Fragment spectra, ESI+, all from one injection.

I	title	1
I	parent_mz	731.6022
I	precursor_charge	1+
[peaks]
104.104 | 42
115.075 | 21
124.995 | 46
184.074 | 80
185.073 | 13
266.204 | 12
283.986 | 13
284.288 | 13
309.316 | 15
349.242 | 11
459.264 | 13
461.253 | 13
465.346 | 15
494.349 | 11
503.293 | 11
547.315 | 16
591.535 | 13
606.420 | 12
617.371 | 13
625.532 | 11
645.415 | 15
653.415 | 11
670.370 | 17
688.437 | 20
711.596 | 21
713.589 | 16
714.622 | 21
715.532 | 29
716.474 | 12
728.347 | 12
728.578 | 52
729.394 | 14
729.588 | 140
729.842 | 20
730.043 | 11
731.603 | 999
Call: Fragments are those of a sphingomyelin. Mass fits SM 36:1;O2, C41H83N2O6P, as [M+H]+. Only the total of carbons and double bonds is known. RT 25.0 min.
Assigned peaks: 731.603 = C41H84N2O6P+ precursor | 713.589 = C41H82N2O5P+ loss of H2O | 465.346 = C23H50N2O5P+ | 309.316 = C21H41O+ | 115.075 = C6H11O2+

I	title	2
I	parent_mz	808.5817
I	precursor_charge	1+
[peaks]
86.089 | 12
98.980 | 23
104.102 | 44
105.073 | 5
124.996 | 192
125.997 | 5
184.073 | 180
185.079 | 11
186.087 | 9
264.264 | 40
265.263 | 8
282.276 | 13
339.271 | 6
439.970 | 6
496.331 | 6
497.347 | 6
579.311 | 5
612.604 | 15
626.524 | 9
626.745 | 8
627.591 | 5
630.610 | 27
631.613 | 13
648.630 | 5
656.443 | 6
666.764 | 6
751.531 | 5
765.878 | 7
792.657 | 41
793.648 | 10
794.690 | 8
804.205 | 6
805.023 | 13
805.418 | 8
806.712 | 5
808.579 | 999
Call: PC 38:5, C46H82NO8P, [M+H]+; phosphatidylcholine by its class-specific fragments. RT 23.5 min.
Assigned peaks: 808.579 = C46H83NO8P+ precursor | 612.604 = C42H78NO+ | 282.276 = C18H36NO+ | 186.087 = C5H17NO4P+

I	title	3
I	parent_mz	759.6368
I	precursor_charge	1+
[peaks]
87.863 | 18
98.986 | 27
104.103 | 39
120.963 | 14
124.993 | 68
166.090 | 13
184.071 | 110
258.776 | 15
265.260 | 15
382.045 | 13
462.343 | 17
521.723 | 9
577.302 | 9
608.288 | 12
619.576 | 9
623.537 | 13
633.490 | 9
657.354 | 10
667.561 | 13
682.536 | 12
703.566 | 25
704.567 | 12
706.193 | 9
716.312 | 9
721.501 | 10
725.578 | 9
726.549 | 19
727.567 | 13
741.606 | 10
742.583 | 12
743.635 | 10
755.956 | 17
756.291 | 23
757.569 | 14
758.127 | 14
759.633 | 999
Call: sphingomyelin; SM 38:1;O2; C43H87N2O6P; [M+H]+. RT 22.5 min.
Assigned peaks: 759.633 = C43H88N2O6P+ precursor | 703.566 = C39H80N2O6P+ loss of C4H8 | 633.490 = C34H70N2O6P+ | 265.260 = C17H33N2+ | 184.071 = C5H15NO4P+

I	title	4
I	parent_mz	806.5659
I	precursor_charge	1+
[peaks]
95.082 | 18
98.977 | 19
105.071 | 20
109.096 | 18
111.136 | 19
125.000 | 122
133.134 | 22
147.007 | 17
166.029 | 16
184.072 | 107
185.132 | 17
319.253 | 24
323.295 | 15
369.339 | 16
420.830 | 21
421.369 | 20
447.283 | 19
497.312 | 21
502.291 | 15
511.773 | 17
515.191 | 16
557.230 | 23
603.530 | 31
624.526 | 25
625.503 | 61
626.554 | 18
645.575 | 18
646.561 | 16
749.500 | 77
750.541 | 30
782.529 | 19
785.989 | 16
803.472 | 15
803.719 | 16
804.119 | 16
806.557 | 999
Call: Lipid: PC 38:6 (C46H80NO8P, [M+H]+). RT 21.3 min.
Assigned peaks: 806.557 = C46H81NO8P+ precursor | 750.541 = C43H77NO7P+ loss of C3H4O | 502.291 = C25H45NO7P+ | 447.283 = C23H44O6P+ | 323.295 = C21H39O2+ | 185.132 = C14H17+ | 184.072 = C5H15NO4P+ | 125.000 = C2H6O4P+ | 105.071 = C8H9+

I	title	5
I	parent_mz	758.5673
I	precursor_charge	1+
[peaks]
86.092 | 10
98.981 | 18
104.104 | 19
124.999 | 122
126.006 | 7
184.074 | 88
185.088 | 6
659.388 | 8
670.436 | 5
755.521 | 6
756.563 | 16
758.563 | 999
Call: PC 34:2, C42H80NO8P, [M+H]+; phosphatidylcholine by its class-specific fragments. RT 23.4 min.
Assigned peaks: 758.563 = C42H81NO8P+ precursor | 124.999 = C2H6O4P+

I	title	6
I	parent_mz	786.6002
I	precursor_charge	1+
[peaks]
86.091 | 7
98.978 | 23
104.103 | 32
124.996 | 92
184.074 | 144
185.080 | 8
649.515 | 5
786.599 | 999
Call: PC 36:2, C44H84NO8P, [M+H]+; phosphatidylcholine by its class-specific fragments. RT 21.9 min.

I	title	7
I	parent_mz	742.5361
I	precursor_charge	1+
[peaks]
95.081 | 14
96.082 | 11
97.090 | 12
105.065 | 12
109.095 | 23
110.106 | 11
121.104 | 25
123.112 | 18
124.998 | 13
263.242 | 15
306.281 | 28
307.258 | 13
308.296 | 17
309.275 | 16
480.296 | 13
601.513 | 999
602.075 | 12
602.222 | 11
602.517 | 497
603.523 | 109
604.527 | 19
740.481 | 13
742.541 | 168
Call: Fragments are those of a phosphatidylethanolamine. Mass fits PE 36:3, C41H76NO8P, as [M+H]+. RT 24.0 min.

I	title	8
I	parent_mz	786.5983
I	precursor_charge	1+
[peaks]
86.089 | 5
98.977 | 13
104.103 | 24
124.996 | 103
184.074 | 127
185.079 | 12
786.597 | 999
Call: Level 3: PC 36:2 | C44H84NO8P | [M+H]+. RT 20.8 min.

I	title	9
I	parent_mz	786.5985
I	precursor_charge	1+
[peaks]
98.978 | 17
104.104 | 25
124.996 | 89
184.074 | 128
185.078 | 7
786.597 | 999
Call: Lipid: PC 36:2 (C44H84NO8P, [M+H]+). Sum composition; the individual chains are not resolved. RT 20.2 min.

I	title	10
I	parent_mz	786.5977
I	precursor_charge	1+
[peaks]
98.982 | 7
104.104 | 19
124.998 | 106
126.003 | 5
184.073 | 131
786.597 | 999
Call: [M+H]+ of PC 36:2, C44H84NO8P (rule-based lipid annotation). RT 21.3 min.
Assigned peaks: 786.597 = C44H85NO8P+ precursor | 124.998 = C2H6O4P+

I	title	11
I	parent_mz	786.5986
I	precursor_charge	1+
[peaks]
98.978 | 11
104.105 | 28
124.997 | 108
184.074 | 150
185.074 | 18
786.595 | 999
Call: PC 36:2, C44H84NO8P, [M+H]+; phosphatidylcholine by its class-specific fragments. Only the total of carbons and double bonds is known. RT 20.2 min.

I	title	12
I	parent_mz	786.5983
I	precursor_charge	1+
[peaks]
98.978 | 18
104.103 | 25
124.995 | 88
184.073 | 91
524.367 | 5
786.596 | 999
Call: [M+H]+ of PC 36:2, C44H84NO8P (rule-based lipid annotation). RT 20.7 min.
Assigned peaks: 786.596 = C44H85NO8P+ precursor | 524.367 = C26H55NO7P+

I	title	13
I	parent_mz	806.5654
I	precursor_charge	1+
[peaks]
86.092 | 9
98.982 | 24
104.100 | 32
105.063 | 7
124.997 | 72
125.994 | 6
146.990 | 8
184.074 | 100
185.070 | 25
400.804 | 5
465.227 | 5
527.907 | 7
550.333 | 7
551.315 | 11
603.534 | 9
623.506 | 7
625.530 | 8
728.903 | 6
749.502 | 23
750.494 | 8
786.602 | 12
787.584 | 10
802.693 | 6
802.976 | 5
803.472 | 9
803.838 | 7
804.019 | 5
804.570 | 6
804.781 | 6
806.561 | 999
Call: phosphatidylcholine; PC 38:6; C46H80NO8P; [M+H]+. RT 20.8 min.
Assigned peaks: 806.561 = C46H81NO8P+ precursor | 749.502 = C43H74O8P+ loss of C3H7N | 623.506 = C41H67O4+ | 603.534 = C39H71O4+ | 551.315 = C30H48O7P+ | 125.994 = CH5NO4P+ | 98.982 = H4O4P+

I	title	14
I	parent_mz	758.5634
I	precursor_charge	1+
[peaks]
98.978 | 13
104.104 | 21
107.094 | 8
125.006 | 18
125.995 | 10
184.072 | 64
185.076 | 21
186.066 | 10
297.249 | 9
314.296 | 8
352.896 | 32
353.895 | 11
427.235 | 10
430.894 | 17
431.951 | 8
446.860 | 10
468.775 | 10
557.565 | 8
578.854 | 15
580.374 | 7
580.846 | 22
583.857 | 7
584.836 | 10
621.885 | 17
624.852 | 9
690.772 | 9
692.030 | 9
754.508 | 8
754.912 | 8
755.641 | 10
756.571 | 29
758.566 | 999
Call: Level 3: PC 34:2 | C42H80NO8P | [M+H]+. RT 29.1 min.
Assigned peaks: 758.566 = C42H81NO8P+ precursor | 557.565 = C39H73O+ | 184.072 = C5H15NO4P+ | 125.995 = CH5NO4P+

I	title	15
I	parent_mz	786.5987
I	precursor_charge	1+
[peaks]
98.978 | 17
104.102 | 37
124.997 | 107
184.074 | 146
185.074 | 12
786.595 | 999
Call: Fragments are those of a phosphatidylcholine. Mass fits PC 36:2, C44H84NO8P, as [M+H]+. RT 21.3 min.

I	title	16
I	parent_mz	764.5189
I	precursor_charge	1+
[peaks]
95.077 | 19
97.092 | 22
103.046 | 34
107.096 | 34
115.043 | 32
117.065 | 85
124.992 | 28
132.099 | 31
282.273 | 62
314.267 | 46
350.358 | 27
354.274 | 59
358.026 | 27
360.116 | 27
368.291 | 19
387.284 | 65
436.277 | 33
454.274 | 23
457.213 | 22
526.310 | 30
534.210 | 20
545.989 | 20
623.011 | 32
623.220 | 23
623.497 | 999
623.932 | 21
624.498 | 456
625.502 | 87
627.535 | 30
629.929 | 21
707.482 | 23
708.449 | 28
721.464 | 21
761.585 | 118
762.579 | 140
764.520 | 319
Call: PE 38:6, C43H74NO8P, [M+H]+; phosphatidylethanolamine by its class-specific fragments. RT 20.8 min.
Assigned peaks: 764.520 = C43H75NO8P+ precursor | 314.267 = C18H36NO3+

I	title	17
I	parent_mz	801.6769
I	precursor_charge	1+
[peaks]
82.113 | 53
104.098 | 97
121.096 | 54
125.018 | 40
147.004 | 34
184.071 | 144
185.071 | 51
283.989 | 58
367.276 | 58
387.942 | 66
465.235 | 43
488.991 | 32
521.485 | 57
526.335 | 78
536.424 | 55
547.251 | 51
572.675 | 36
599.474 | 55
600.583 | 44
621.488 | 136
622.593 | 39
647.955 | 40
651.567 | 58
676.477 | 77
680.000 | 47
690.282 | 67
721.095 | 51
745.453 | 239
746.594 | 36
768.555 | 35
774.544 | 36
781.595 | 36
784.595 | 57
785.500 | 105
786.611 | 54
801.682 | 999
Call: sphingomyelin; SM 41:1;O2; C46H93N2O6P; [M+H]+. RT 22.0 min.
Assigned peaks: 801.682 = C46H94N2O6P+ precursor | 622.593 = C43H76NO+ | 621.488 = C33H70N2O6P+ | 599.474 = C35H68O5P+ | 184.071 = C5H15NO4P+ | 121.096 = C4H13N2O2+

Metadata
Source: Homo sapiens
MS platform: micrOTOF-Q II
Preparation in this study: Venous blood extracted with acetonitrile-methanol (1:1); reverse phase C18 LC, electrospray positive mode on a micrOTOF-Q II.
Sample metadata: method: reverse phase C18, ESI positive, micrOTOF-Q II; material: blood; extract: acetonitrile-methanol (1:1); clinical group: COVID-19 (SARS-CoV-2), hospitalized
Project: Randomized clinical trial for the treatment of moderate to severe cases of the disease caused by the new coronavirus-2019 with chloroquine and placebo versus chloroquine and colchicine
Keywords: SARS-CoV-2, Covid-19, chloroquine, colchicine, CoronaMassKB
Accession: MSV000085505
